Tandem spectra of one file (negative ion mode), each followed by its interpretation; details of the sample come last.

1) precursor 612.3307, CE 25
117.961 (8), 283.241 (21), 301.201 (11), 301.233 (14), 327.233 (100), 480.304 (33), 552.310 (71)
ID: Lipid: LPC 22:6 (C30H50NO7P, [M+HCOO]-). Double-bond position and branching are not determined. Elutes at 3.1 min.
Fragment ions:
- 327.233: C22H31O2-
- 552.310: C29H47NO7P- (C2H4O2 lost)

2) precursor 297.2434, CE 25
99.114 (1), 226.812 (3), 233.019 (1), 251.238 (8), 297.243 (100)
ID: The ion is C18H33O3-. Likely class: Fatty Acyls. Possibly formed in the source. (p = 0.92). Elutes at 2.9 min.
Fragment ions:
- 251.238: C17H31O- (CH2O2 lost)
- 297.243: precursor

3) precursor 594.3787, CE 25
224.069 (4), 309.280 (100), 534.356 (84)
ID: Fragments are those of a lysophosphatidylcholine. Mass fits LPC 20:1, C28H56NO7P, as [M+HCOO]-. The chain is known only by its carbons and double bonds. Elutes at 2.7 min.
Fragment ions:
- 224.069: C7H15NO5P-
- 309.280: C20H37O2-
- 534.356: C27H53NO7P- (C2H4O2 lost)

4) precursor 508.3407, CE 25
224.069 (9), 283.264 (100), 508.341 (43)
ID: Ion C25H51NO7P-, likely [M-H]- of C25H52NO7P; structure open. Likely class: Glycerophospholipids. (p = 0.99). Elutes at 2.7 min.
Chance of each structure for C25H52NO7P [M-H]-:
- CCCCCCCCCCCCCCCCCC(=O)OCC(O)COP(=O)(O)OCCN(C)C 0.47
- none of these 0.53
Fragment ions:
- 224.069: C7H15NO5P-
- 283.264: C18H35O2-
- 508.341: precursor

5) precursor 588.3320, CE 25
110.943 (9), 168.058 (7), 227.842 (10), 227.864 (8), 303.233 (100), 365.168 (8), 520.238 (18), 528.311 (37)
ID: lysophosphatidylcholine; LPC 20:4; C28H50NO7P; [M+HCOO]-. The chain is known only by its carbons and double bonds. Elutes at 2.6 min.
Fragment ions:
- 303.233: C20H31O2-

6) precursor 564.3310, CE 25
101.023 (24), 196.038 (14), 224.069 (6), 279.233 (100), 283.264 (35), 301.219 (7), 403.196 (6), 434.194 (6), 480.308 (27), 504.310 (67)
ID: Fragments are those of a lysophosphatidylcholine. Mass fits LPC 18:2, C26H50NO7P, as [M+HCOO]-. Double-bond position and branching are not determined. Elutes at 3.1 min.
Fragment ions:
- 101.023: C4H5O3-
- 196.038: C5H11NO5P-
- 224.069: C7H15NO5P-
- 279.233: C18H31O2-
- 283.264: C18H35O2-
- 434.194: C19H33NO8P-
- 480.308: C23H47NO7P- (C4H4O2 lost)
- 504.310: C25H47NO7P- (C2H4O2 lost)

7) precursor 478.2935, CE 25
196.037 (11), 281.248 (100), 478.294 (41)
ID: Lipid: LPE 18:1 (C23H46NO7P, [M-H]-). Elutes at 3.0 min.
Fragment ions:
- 196.037: C5H11NO5P-
- 281.248: C18H33O2-
- 478.294: precursor

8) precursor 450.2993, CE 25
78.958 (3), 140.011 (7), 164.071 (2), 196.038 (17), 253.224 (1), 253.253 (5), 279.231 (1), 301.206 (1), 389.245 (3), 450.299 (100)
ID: The ion is C22H45NO6P-. Likely class: Glycerophospholipids. (p = 1.00). Elutes at 2.7 min.
Fragment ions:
- 140.011: C2H7NO4P-
- 164.071: C9H10NO2-
- 196.038: C5H11NO5P-
- 253.253: C17H33O-
- 389.245: C20H38O5P- (C2H7NO lost)
- 450.299: precursor

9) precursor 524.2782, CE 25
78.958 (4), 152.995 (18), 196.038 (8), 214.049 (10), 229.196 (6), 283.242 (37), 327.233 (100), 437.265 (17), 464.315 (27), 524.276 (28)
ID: Fragments are those of a lysophosphatidylethanolamine. Mass fits LPE 22:6, C27H44NO7P, as [M-H]-. The chain is known only by its carbons and double bonds. Elutes at 2.8 min.
Fragment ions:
- 78.958: O3P-
- 152.995: C3H6O5P-
- 196.038: C5H11NO5P-
- 214.049: C5H13NO6P-
- 229.196: C17H25-
- 327.233: C22H31O2-
- 524.276: precursor

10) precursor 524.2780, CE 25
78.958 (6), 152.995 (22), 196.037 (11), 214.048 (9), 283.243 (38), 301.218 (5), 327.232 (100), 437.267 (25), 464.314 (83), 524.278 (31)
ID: Lipid: LPE 22:6 (C27H44NO7P, [M-H]-). The chain is known only by its carbons and double bonds. Elutes at 2.6 min.
Fragment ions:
- 152.995: C3H6O5P-
- 196.037: C5H11NO5P-
- 214.048: C5H13NO6P-
- 283.243: C21H31-
- 327.232: C22H31O2-
- 524.278: precursor

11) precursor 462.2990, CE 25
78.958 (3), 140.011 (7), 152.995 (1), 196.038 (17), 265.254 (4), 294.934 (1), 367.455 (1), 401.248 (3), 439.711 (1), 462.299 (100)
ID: The ion is C23H45NO6P-. Likely class: Glycerophospholipids. (p = 0.99). Elutes at 2.8 min.
Fragment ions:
- 140.011: C2H7NO4P-
- 152.995: C3H6O5P-
- 196.038: C5H11NO5P-
- 265.254: C18H33O-
- 462.299: precursor

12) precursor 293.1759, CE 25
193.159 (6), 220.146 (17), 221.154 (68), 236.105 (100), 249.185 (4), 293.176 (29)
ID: The ion is C17H25O4-. (p = 1.00). Elutes at 2.8 min.
Fragment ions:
- 193.159: C13H21O-
- 220.146: C14H20O2-•
- 221.154: C14H21O2- (C3H4O2 lost)
- 236.105: C13H16O4-•
- 249.185: C16H25O2- (CO2 lost)
- 293.176: precursor

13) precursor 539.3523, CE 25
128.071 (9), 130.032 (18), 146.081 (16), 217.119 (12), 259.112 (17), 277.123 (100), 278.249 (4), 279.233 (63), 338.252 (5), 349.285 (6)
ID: Ion C29H51N2O5S-, likely [M-H]- of C29H52N2O5S; structure open. Likely class: Fatty Acyls. (p = 0.96). Elutes at 2.8 min.
Chance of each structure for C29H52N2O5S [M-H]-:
- CCCCCC=CCC=CCCCCCCCC(=O)SCCNC(=O)CCNC(=O)C(O)C(C)(C)CO (in silico) 0.14
- CCCCCC=CCC=CCCCCCCCC(=O)OCC(C)(C)C(O)C(=O)NCCC(=O)NCCS (in silico) 0.05
- none of these 0.81
Fragment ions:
- 128.071: C6H10NO2-
- 130.032: C5H8NOS-
- 146.081: C6H12NO3-
- 217.119: C9H17N2O4-
- 279.233: C18H31O2-
- 338.252: C20H36NOS-
- 349.285: C21H37N2O2-

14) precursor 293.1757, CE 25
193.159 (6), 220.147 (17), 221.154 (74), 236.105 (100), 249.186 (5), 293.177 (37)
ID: The ion is C17H25O4-. (p = 1.00). Elutes at 2.9 min.
Fragment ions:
- 193.159: C13H21O-
- 220.147: C14H20O2-•
- 221.154: C14H21O2- (C3H4O2 lost)
- 236.105: C13H16O4-•
- 249.186: C16H25O2- (CO2 lost)
- 293.177: precursor

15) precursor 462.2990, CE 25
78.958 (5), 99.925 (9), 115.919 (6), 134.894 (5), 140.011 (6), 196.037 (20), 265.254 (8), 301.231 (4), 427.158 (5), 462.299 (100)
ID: The ion is C23H45NO6P-. Likely class: Glycerophospholipids. (p = 0.98). Elutes at 2.9 min.
Fragment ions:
- 140.011: C2H7NO4P-
- 196.037: C5H11NO5P-
- 265.254: C18H33O-
- 462.299: precursor

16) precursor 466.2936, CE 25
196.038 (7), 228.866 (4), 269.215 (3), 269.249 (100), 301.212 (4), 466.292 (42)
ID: LPE 17:0, C22H46NO7P, [M-H]-; lysophosphatidylethanolamine by its class-specific fragments. Elutes at 2.7 min.
Fragment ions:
- 196.038: C5H11NO5P-
- 269.249: C17H33O2-
- 466.292: precursor

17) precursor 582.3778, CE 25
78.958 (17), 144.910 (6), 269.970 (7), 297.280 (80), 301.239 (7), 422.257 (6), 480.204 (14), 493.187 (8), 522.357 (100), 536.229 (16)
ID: [M+HCOO]- of LPC 19:0, C27H56NO7P (rule-based lipid annotation). Elutes at 3.1 min.
Fragment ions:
- 297.280: C19H37O2-
- 301.239: C17H33O4-
- 522.357: C26H53NO7P- (C2H4O2 lost)

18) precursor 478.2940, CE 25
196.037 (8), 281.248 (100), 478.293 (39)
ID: Lipid: LPE 18:1 (C23H46NO7P, [M-H]-). Elutes at 2.8 min.
Fragment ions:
- 196.037: C5H11NO5P-
- 281.248: C18H33O2-
- 478.293: precursor

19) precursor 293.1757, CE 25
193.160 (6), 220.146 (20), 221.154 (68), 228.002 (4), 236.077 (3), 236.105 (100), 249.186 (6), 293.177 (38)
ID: The ion is C17H25O4-. (p = 1.00). Elutes at 2.6 min.
Fragment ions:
- 193.160: C13H21O-
- 220.146: C14H20O2-•
- 221.154: C14H21O2- (C3H4O2 lost)
- 236.105: C13H16O4-•
- 249.186: C16H25O2- (CO2 lost)
- 293.177: precursor

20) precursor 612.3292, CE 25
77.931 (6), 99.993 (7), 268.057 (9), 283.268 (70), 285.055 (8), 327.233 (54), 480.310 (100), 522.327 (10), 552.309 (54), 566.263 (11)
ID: Level 3: LPC 22:6 | C30H50NO7P | [M+HCOO]-. The chain is known only by its carbons and double bonds. Elutes at 3.0 min.
Fragment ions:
- 327.233: C22H31O2-
- 480.310: C23H47NO7P-
- 552.309: C29H47NO7P- (C2H4O2 lost)
- 566.263: C29H43O9P-•

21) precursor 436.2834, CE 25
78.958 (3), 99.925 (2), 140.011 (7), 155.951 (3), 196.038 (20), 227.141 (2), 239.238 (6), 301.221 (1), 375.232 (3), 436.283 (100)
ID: The ion is C21H43NO6P-. Likely class: Glycerophospholipids. (p = 1.00). Elutes at 2.7 min.
Fragment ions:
- 140.011: C2H7NO4P-
- 196.038: C5H11NO5P-
- 227.141: C9H24O4P-
- 239.238: C16H31O-
- 436.283: precursor

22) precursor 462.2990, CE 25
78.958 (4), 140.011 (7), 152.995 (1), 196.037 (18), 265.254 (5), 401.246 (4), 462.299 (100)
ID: The ion is C23H45NO6P-. Likely class: Glycerophospholipids. (p = 0.99). Elutes at 2.6 min.
Fragment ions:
- 140.011: C2H7NO4P-
- 196.037: C5H11NO5P-
- 265.254: C18H33O-
- 401.246: C21H38O5P- (C2H7NO lost)
- 462.299: precursor

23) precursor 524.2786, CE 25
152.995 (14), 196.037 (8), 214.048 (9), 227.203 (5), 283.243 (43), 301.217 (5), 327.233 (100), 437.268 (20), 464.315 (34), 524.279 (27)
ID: Level 3: LPE 22:6 | C27H44NO7P | [M-H]-. Elutes at 2.7 min.
Fragment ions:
- 152.995: C3H6O5P-
- 196.037: C5H11NO5P-
- 214.048: C5H13NO6P-
- 283.243: C21H31-
- 301.217: C20H29O2-
- 327.233: C22H31O2-
- 524.279: precursor

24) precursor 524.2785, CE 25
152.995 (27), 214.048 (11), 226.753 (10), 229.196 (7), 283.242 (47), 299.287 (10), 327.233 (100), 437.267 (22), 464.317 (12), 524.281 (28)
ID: lysophosphatidylethanolamine; LPE 22:6; C27H44NO7P; [M-H]-. Elutes at 3.2 min.
Fragment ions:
- 152.995: C3H6O5P-
- 214.048: C5H13NO6P-
- 229.196: C17H25-
- 283.242: C21H31-
- 327.233: C22H31O2-
- 524.281: precursor

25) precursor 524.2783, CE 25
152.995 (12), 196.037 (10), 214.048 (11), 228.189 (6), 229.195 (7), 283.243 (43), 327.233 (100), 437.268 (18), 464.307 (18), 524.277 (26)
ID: Fragments are those of a lysophosphatidylethanolamine. Mass fits LPE 22:6, C27H44NO7P, as [M-H]-. The chain is known only by its carbons and double bonds. Elutes at 3.1 min.
Fragment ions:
- 152.995: C3H6O5P-
- 196.037: C5H11NO5P-
- 214.048: C5H13NO6P-
- 229.195: C17H25-
- 283.243: C21H31-
- 327.233: C22H31O2-
- 437.268: C24H40NO4P-•
- 524.277: precursor

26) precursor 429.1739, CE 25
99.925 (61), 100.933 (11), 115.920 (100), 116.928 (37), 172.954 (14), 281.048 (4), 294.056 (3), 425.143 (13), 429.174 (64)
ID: Not annotated. Elutes at 3.2 min.

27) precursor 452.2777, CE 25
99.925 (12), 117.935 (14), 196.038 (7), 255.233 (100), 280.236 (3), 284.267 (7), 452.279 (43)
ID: [M-H]- of LPE 16:0, C21H44NO7P (rule-based lipid annotation). The spectrum gives chain length, not branching or attachment site. Elutes at 2.6 min.
Fragment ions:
- 196.038: C5H11NO5P-
- 255.233: C16H31O2-
- 452.279: precursor

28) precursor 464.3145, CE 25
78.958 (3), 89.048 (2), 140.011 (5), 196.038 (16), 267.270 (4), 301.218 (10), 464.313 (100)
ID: The ion is C23H47NO6P-. Likely class: Glycerophospholipids. (p = 1.00). Elutes at 3.1 min.
Fragment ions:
- 140.011: C2H7NO4P-
- 196.038: C5H11NO5P-
- 267.270: C18H35O-
- 464.313: precursor

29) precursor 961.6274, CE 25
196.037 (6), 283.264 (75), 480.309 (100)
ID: The ion is C46H95N2O14P2-. Likely class: Glycerophospholipids. (p = 0.91). Elutes at 3.0 min.
Fragment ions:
- 196.037: C5H11NO5P-
- 283.264: C18H35O2-
- 480.309: C23H47NO7P-

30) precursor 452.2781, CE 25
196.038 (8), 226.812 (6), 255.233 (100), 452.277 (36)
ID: LPE 16:0, C21H44NO7P, [M-H]-; lysophosphatidylethanolamine by its class-specific fragments. Branching and the place of the chain on the backbone are not determined. Elutes at 3.0 min.
Fragment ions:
- 196.038: C5H11NO5P-
- 255.233: C16H31O2-
- 452.277: precursor

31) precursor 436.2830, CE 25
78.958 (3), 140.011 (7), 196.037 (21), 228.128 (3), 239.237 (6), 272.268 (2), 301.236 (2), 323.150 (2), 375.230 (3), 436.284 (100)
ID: The ion is C21H43NO6P-. Likely class: Glycerophospholipids. (p = 1.00). Elutes at 2.9 min.
Fragment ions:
- 140.011: C2H7NO4P-
- 196.037: C5H11NO5P-
- 375.230: C19H36O5P- (C2H7NO lost)
- 436.284: precursor

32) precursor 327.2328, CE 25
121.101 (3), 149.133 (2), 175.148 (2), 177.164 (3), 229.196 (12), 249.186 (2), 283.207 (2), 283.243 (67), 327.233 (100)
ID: The ion is C22H31O2-. Likely class: Fatty Acyls. Possibly formed in the source. (p = 1.00). Elutes at 3.1 min.
Fragment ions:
- 177.164: C13H21-
- 229.196: C17H25- (C5H6O2 lost)
- 283.243: C21H31- (CO2 lost)
- 327.233: precursor

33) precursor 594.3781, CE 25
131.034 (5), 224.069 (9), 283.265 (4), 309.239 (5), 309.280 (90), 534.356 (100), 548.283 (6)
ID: Fragments are those of a lysophosphatidylcholine. Mass fits LPC 20:1, C28H56NO7P, as [M+HCOO]-. Double-bond position and branching are not determined. Elutes at 3.0 min.
Fragment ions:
- 131.034: C5H7O4-
- 224.069: C7H15NO5P-
- 283.265: C18H35O2-
- 309.280: C20H37O2-
- 534.356: C27H53NO7P- (C2H4O2 lost)

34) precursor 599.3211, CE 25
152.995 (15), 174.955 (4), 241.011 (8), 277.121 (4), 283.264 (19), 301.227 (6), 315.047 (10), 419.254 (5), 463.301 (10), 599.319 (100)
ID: lysophosphatidylinositol; LPI 18:0; C27H53O12P; [M-H]-. Branching and the place of the chain on the backbone are not determined. Elutes at 2.6 min.
Fragment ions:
- 152.995: C3H6O5P-
- 241.011: C6H10O8P-
- 277.121: C12H22O5P-
- 283.264: C18H35O2-
- 599.319: precursor

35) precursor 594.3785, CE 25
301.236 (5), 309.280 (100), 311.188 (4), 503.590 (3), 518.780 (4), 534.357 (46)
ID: Fragments are those of a lysophosphatidylcholine. Mass fits LPC 20:1, C28H56NO7P, as [M+HCOO]-. Double-bond position and branching are not determined. Elutes at 2.6 min.
Fragment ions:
- 309.280: C20H37O2-
- 534.357: C27H53NO7P- (C2H4O2 lost)

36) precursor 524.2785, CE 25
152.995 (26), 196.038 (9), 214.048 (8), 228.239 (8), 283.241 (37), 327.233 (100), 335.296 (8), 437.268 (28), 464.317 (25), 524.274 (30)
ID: [M-H]- of LPE 22:6, C27H44NO7P (rule-based lipid annotation). Elutes at 2.9 min.
Fragment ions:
- 152.995: C3H6O5P-
- 196.038: C5H11NO5P-
- 214.048: C5H13NO6P-
- 327.233: C22H31O2-
- 335.296: C22H39O2-
- 524.274: precursor

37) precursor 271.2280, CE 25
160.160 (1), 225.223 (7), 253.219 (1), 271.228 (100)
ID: The ion is C16H31O3-. Likely class: Fatty Acyls. (p = 1.00). Elutes at 2.9 min.
Fragment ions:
- 225.223: C15H29O- (CH2O2 lost)
- 271.228: precursor

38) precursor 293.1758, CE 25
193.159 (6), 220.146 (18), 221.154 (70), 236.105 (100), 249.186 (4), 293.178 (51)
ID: Unassigned. Elutes at 3.0 min.

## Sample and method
Organism: Mus musculus
Acquired on: Thermo Q Exactive Plus Orbitrap
Run details: time: 3 h NAC; genotype: wild type; method: negative mode, reversed phase C18; material: liver; treatment: 24 h fasting then N-acetylcysteine; chromatography: Reversed phase; ACQUITY UPLC CSH C18 (100 x 2.1mm,1.7um)
Study: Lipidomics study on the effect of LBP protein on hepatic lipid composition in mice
